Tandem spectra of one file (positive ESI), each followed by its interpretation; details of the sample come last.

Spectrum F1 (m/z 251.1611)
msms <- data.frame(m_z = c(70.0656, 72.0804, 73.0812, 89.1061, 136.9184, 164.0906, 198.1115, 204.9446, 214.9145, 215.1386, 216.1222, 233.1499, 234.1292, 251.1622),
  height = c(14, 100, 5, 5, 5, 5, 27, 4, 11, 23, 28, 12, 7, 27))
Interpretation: C10H23N2O5+; most likely C10H22N2O5 as [M+H]+. No structure assigned. Class: Organooxygen compounds. (p = 0.97). Eluted at 1.0 min.
Peak assignments: m/z 251.1622 precursor | m/z 233.1499 C10H21N2O4+ (loss of H2O) | m/z 216.1222 C10H18NO4+ (loss of H2O + NH3) | m/z 215.1386 C10H19N2O3+ (loss of 2 H2O) | m/z 198.1115 C10H16NO3+ (loss of 2 H2O + NH3) | m/z 72.0804 C4H10N+ | m/z 70.0656 C4H8N+
Candidates for C10H22N2O5 [M+H]+, with the chance of each: 0.05 NCCCCNCC(=O)C(O)C(O)C(O)CO (in silico) | 0.04 NCCCCNC1C(O)OC(CO)C(O)C1O (in silico) | 0.04 NCCCCNCC1(O)OC(CO)C(O)C1O (in silico) | 0.03 NCCCCNC(C=O)C(O)C(O)C(O)CO (in silico) | 0.84 not listed

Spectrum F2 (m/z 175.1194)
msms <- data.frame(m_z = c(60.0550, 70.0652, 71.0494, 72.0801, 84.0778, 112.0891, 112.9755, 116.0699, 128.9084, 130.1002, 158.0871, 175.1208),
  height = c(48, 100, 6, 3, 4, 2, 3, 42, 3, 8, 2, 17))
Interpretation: [M+H]+, C6H14N4O2, N=C(N)NCCCC(N)C(=O)O, Arginine [level 2]. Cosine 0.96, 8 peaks. Eluted at 1.1 min.
Peak assignments: m/z 175.1208 precursor | m/z 116.0699 C5H10NO2+ (piece *CCCC(N)C(=O)O) | m/z 72.0801 C4H10N+ | m/z 71.0494 C4H7O+ | m/z 70.0652 C4H8N+

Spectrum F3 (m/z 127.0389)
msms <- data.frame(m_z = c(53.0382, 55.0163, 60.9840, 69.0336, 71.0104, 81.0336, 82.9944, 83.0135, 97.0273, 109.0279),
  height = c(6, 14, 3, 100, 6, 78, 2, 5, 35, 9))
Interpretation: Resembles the [M+H-H2O]+ spectrum of Monomethyl glutaric acid (COC(=O)CCCC(=O)O, m/z 129.0546); the precursor differs by -H2. Ion formula C6H7O3+. The scaffold is a hypothesis. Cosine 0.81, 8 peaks. Eluted at 1.2 min.
Peak assignments: m/z 109.0279 C6H5O2+ (loss of H2O) | m/z 97.0273 C5H5O2+ (loss of CH2O) | m/z 83.0135 C4H3O2+ (loss of C2H4O) | m/z 81.0336 C5H5O+ (loss of CH2O2) | m/z 69.0336 C4H5O+ (loss of C2H2O2) | m/z 53.0382 C4H5+ (loss of C2H2O3)

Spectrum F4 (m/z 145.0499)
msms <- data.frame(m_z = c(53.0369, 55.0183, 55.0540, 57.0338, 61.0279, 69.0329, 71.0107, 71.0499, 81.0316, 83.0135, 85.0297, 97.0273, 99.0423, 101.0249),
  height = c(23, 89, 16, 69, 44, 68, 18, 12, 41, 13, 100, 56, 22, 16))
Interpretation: Ion formula C6H9O4+; adduct and structure open. (p = 1.00). Eluted at 1.2 min.
Peak assignments: m/z 97.0273 C5H5O2+ (loss of CH4O2) | m/z 85.0297 C4H5O2+ (loss of C2H4O2) | m/z 83.0135 C4H3O2+ (loss of C2H6O2) | m/z 71.0499 C4H7O+ (loss of C2H2O3) | m/z 69.0329 C4H5O+ (loss of C2H4O3) | m/z 61.0279 C2H5O2+ (loss of C4H4O2) | m/z 57.0338 C3H5O+ (loss of C3H4O3) | m/z 55.0540 C4H7+ (loss of C2H2O4) | m/z 55.0183 C3H3O+ (loss of C3H6O3)

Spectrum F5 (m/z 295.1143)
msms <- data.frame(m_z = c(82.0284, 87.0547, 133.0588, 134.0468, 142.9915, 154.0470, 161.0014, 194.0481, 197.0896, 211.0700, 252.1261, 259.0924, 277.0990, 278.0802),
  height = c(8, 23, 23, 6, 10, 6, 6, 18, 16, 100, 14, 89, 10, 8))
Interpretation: C10H19N2O8+; most likely C10H18N2O8 as [M+H]+. No structure assigned. (p = 0.94). Eluted at 1.2 min.
Peak assignments: m/z 259.0924 C10H15N2O6+ (loss of 2 H2O) | m/z 211.0700 C9H11N2O4+ (loss of CH8O4) | m/z 87.0547 C3H7N2O+ | m/z 82.0284 C4H4NO+
Candidates for C10H18N2O8 [M+H]+, with the chance of each: 0.30 Fructose-asparagine, NC(=O)CC(NCC(=O)C(O)C(O)C(O)CO)C(=O)O | 0.04 NC(=O)CC(NCC1(O)OCC(O)C(O)C1O)C(=O)O | 0.04 NC(=O)CC(NC(C=O)C(O)C(O)C(O)CO)C(=O)O (in silico) | 0.62 not listed

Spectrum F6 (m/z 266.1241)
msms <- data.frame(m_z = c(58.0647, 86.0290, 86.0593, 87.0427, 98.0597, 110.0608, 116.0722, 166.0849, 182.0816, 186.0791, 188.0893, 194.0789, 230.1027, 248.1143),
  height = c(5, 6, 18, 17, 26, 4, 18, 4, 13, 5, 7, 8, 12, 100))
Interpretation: C10H20NO7+; most likely C10H19NO7 as [M+H]+. No structure assigned. Class: Carboxylic acids and derivatives. (p = 0.95). Eluted at 1.3 min.
Peak assignments: m/z 248.1143 C10H18NO6+ (loss of H2O) | m/z 230.1027 C10H16NO5+ (loss of 2 H2O) | m/z 182.0816 C9H12NO3+ (loss of CH8O4) | m/z 110.0608 C6H8NO+ | m/z 98.0597 C5H8NO+ | m/z 86.0593 C4H8NO+ | m/z 58.0647 C3H8N+
Candidates for C10H19NO7 [M+H]+, with the chance of each: 0.30 1-[(3-carboxypropyl)amino]-1-deoxy-fructofuranose, O=C(O)CCCNCC1(O)OC(CO)C(O)C1O | 0.09 O=C(O)CCCNCC1(O)OCC(O)C(O)C1O | 0.06 O=C(O)CCCNC1C(O)OC(CO)C(O)C1O | 0.04 O=C(O)CCCNCC(=O)C(O)C(O)C(O)CO | 0.03 O=C(O)CCCNCC1OC(O)(CO)C(O)C1O | 0.48 not listed

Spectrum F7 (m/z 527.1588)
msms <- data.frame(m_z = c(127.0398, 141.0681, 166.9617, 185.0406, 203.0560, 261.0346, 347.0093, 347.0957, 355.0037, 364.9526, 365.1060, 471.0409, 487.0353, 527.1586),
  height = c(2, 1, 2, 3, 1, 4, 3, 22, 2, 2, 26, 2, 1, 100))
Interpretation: Ion formula C18H32NaO16+; adduct and structure open. Class: Organooxygen compounds. (p = 1.00). Eluted at 1.6 min.
Peak assignments: m/z 527.1586 precursor | m/z 365.1060 C12H22NaO11+ | m/z 347.0957 C12H20NaO10+ | m/z 203.0560 C8H11O6+ | m/z 127.0398 C6H7O3+

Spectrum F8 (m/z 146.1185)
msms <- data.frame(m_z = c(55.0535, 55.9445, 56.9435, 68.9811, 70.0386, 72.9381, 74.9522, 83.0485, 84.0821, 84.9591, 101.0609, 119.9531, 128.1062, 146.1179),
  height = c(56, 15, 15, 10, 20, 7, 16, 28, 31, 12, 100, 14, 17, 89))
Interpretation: Ion formula C7H16NO2+; adduct and structure open. (p = 0.99). Eluted at 1.7 min.
Peak assignments: m/z 146.1179 precursor | m/z 128.1062 C7H14NO+ (loss of H2O) | m/z 101.0609 C5H9O2+ (loss of C2H7N) | m/z 84.0821 C5H10N+ (loss of C2H6O2) | m/z 83.0485 C5H7O+ (loss of C2H9NO) | m/z 55.0535 C4H7+ (loss of C3H9NO2)

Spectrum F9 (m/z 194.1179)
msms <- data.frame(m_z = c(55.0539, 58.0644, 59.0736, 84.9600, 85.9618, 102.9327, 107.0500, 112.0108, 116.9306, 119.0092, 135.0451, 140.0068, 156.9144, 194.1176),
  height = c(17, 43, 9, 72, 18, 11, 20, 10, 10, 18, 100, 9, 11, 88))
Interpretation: Ion formula C11H16NO2+; adduct and structure open. (p = 1.00). Eluted at 2.5 min.
Peak assignments: m/z 194.1176 precursor | m/z 135.0451 C8H7O2+ (loss of C3H9N) | m/z 107.0500 C7H7O+ (loss of C4H9NO) | m/z 58.0644 C3H8N+ | m/z 55.0539 C4H7+
Candidates for C11H16NO2 [M]+, with the chance of each: 0.52 (4-carboxyphenyl)methyl-trimethylazanium, C[N+](C)(C)Cc1ccc(C(=O)O)cc1 | 0.05 (3-carboxyphenyl)methyl-trimethylazanium, C[N+](C)(C)Cc1cccc(C(=O)O)c1 | 0.43 not listed

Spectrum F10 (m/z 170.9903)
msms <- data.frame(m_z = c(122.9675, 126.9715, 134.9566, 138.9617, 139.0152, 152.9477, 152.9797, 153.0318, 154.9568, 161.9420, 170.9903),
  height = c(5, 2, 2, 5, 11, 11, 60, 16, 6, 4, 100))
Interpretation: C4H4NaO6+; most likely C4H4O6 as [M+Na]+. No structure assigned. (p = 0.93). Eluted at 4.2 min.
Peak assignments: m/z 170.9903 precursor | m/z 152.9797 C4H2NaO5+ (loss of H2O)
Candidates for C4H4O6 [M+Na]+, with the chance of each: 0.41 dihydroxyfumaric acid, O=C(O)C(O)=C(O)C(=O)O | 0.08 O=C1OC(O)(O)C(O)=C1O (in silico) | 0.51 not listed

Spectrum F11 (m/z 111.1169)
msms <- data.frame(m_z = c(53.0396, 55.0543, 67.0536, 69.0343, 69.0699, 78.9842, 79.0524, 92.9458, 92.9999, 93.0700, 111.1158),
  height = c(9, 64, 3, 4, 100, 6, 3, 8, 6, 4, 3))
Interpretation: Ion formula C8H15+; adduct and structure open. (p = 1.00). Eluted at 8.5 min.
Peak assignments: m/z 111.1158 precursor | m/z 69.0699 C5H9+ (loss of C3H6) | m/z 55.0543 C4H7+ (loss of C4H8) | m/z 53.0396 C4H5+ (loss of C4H10)

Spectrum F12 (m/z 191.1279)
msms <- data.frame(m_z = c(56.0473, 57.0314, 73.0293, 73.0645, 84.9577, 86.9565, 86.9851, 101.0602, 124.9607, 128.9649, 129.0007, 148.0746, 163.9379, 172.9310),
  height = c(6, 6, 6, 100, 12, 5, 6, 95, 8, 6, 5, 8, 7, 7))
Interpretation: C9H19O4+; most likely C9H18O4 as [M+H]+. No structure assigned. (p = 0.98). Eluted at 9.9 min.
Peak assignments: m/z 101.0602 C5H9O2+ (loss of C4H10O2) | m/z 73.0645 C4H9O+ | m/z 73.0293 C3H5O2+
Candidates for C9H18O4 [M+H]+, with the chance of each: 0.30 1-(1-methoxypropan-2-yloxy)propan-2-yl acetate, COCC(C)OCC(C)OC(C)=O | 0.17 2-[2-(2-ethoxyethoxy)ethoxymethyl]oxirane, CCOCCOCCOCC1CO1 | 0.53 not listed

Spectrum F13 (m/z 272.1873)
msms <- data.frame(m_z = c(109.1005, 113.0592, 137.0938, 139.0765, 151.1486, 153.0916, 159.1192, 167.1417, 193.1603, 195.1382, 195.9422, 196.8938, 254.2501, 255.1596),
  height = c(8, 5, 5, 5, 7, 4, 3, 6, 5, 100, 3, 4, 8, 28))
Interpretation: C14H26NO4+; most likely C14H22O4 as [M+NH4]+. No structure assigned. (p = 0.95). Eluted at 13.0 min.
Peak assignments: m/z 255.1596 C14H23O4+ (loss of NH3) | m/z 195.1382 C12H19O2+ (loss of C2H7NO2) | m/z 193.1603 C13H21O+ (loss of CH5NO3) | m/z 151.1486 C11H19+ | m/z 139.0765 C8H11O2+ | m/z 113.0592 C6H9O2+ | m/z 109.1005 C8H13+
Candidates for C14H22O4 [M+NH4]+, with the chance of each: 0.16 CCC1(C(C)C)OC(=O)C(=C(C)OC(C)=O)C1C | 0.06 CC(C)(C)CC(C)(C)C1=CC(=O)OC1CC(=O)O | 0.05 CCC1(CC)OC(=O)C(=C(C)OC(C)=O)C1(C)C | 0.73 not listed

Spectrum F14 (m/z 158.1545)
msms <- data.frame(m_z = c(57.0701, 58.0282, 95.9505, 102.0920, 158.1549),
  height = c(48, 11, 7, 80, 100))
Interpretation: C9H20NO+; most likely C9H19NO as [M+H]+. No structure assigned. (p = 0.94). Eluted at 13.0 min.
Peak assignments: m/z 158.1549 precursor | m/z 102.0920 C5H12NO+ (loss of C4H8) | m/z 58.0282 C2H4NO+ | m/z 57.0701 C4H9+
Candidates for C9H19NO [M+H]+, with the chance of each: 0.43 N,N-dibutylformamide, CCCCN(C=O)CCCC | 0.12 N-tert-butyl-2,2-dimethylpropanamide, CC(C)(C)NC(=O)C(C)(C)C | 0.45 not listed

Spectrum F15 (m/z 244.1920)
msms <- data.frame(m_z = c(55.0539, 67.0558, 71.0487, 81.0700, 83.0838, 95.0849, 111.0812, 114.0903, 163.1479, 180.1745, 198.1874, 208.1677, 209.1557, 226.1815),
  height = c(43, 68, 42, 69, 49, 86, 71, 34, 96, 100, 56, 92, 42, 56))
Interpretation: C13H26NO3+; most likely C13H25NO3 as [M+H]+. No structure assigned. (p = 0.99). Eluted at 13.2 min.
Peak assignments: m/z 226.1815 C13H24NO2+ (loss of H2O) | m/z 180.1745 C12H22N+ (loss of CH2O2 + H2O) | m/z 163.1479 C12H19+ (loss of CH7NO3) | m/z 114.0903 C6H12NO+ | m/z 111.0812 C7H11O+ | m/z 95.0849 C7H11+ | m/z 81.0700 C6H9+ | m/z 71.0487 C4H7O+ | m/z 55.0539 C4H7+
Candidates for C13H25NO3 [M+H]+, with the chance of each: 0.13 13-amino-13-oxotridecanoic acid, NC(=O)CCCCCCCCCCCC(=O)O (in silico) | 0.03 13-amino-8-oxotridecanoic acid, NCCCCCC(=O)CCCCCCC(=O)O | 0.84 not listed

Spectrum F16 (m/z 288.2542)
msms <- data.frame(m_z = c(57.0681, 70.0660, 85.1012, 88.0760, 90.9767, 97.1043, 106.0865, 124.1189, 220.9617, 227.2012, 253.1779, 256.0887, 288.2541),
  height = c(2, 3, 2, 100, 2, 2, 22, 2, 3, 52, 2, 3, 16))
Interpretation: [M+H]+ of Lauryl diethanolamide (C16H33NO3); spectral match. N(CCO)(CCO)C(=O)CCCCCCCCCCC Branching and double-bond position are not determined by this spectrum. Class: Lipids and lipid-like molecules / Fatty Acyls. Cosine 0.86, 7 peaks. Eluted at 14.3 min.
Peak assignments: m/z 288.2541 precursor | m/z 227.2012 C14H27O2+ (loss of C2H7NO) | m/z 106.0865 C4H12NO2+ | m/z 88.0760 C4H10NO+ | m/z 85.1012 C6H13+ | m/z 70.0660 C4H8N+

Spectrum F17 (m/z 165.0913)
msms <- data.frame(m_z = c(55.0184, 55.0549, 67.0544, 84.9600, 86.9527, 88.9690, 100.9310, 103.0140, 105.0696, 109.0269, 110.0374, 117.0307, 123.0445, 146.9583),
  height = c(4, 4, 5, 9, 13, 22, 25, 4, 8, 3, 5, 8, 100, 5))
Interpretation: C10H13O2+; most likely C10H12O2 as [M+H]+. No structure assigned. (p = 0.95). Eluted at 14.5 min.
Peak assignments: m/z 123.0445 C7H7O2+ (loss of C3H6) | m/z 105.0696 C8H9+ (loss of C2H4O2) | m/z 67.0544 C5H7+ (loss of C5H6O2) | m/z 55.0184 C3H3O+

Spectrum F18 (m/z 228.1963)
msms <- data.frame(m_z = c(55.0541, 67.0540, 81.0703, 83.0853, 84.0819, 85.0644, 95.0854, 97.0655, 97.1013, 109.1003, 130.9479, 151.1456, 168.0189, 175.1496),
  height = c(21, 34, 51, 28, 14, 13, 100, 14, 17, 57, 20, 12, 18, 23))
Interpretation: Ion formula C13H26NO2+; adduct and structure open. (p = 0.99). Eluted at 14.8 min.
Peak assignments: m/z 175.1496 C13H19+ (loss of 2 H2O + NH3) | m/z 109.1003 C8H13+ | m/z 97.1013 C7H13+ | m/z 97.0655 C6H9O+ | m/z 95.0854 C7H11+ | m/z 85.0644 C5H9O+ | m/z 84.0819 C5H10N+ | m/z 83.0853 C6H11+ | m/z 81.0703 C6H9+ | m/z 67.0540 C5H7+ | m/z 55.0541 C4H7+

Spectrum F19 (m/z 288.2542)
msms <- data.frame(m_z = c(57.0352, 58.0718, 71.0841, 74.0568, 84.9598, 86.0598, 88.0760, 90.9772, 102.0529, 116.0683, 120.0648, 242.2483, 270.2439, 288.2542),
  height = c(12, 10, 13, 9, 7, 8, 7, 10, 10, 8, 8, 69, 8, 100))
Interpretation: C16H34NO3+; most likely C16H33NO3 as [M+H]+. No structure assigned. Class: Carboxylic acids and derivatives. (p = 0.94). Eluted at 15.0 min.
Peak assignments: m/z 288.2542 precursor | m/z 270.2439 C16H32NO2+ (loss of H2O) | m/z 242.2483 C15H32NO+ (loss of CH2O2) | m/z 120.0648 C4H10NO3+ | m/z 88.0760 C4H10NO+ | m/z 86.0598 C4H8NO+

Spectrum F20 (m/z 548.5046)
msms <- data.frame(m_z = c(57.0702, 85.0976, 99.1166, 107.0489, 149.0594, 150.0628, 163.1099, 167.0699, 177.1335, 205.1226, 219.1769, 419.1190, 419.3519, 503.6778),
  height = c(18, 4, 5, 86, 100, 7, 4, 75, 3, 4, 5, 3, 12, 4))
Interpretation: [M+NH4]+ of C35H62O3: Irganox 1076, CCCCCCCCCCCCCCCCCCOC(=O)CCc1cc(C(C)(C)C)c(O)c(C(C)(C)C)c1, or an isomer much like it. Class: Fatty Acyls. (p = 0.91). Eluted at 15.0 min.
Peak assignments: m/z 419.3519 C27H47O3+ | m/z 167.0699 C9H11O3+ | m/z 149.0594 C9H9O2+ | m/z 107.0489 C7H7O+ | m/z 99.1166 C7H15+ | m/z 57.0702 C4H9+
Candidates for C35H62O3 [M+NH4]+, with the chance of each: 0.40 Irganox 1076, CCCCCCCCCCCCCCCCCCOC(=O)CCc1cc(C(C)(C)C)c(O)c(C(C)(C)C)c1 | 0.60 not listed

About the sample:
Acquired on: 6545 Q-TOF LC/MS
Study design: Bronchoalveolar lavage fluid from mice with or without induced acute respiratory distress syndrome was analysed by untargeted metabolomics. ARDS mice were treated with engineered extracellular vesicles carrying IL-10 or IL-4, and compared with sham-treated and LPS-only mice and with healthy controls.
Sample: run type: blank
Dataset: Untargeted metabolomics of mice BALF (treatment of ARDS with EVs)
Tags: BALF, Mouse, ARDS, Lung inflammation, Extracellular vesicles
MassIVE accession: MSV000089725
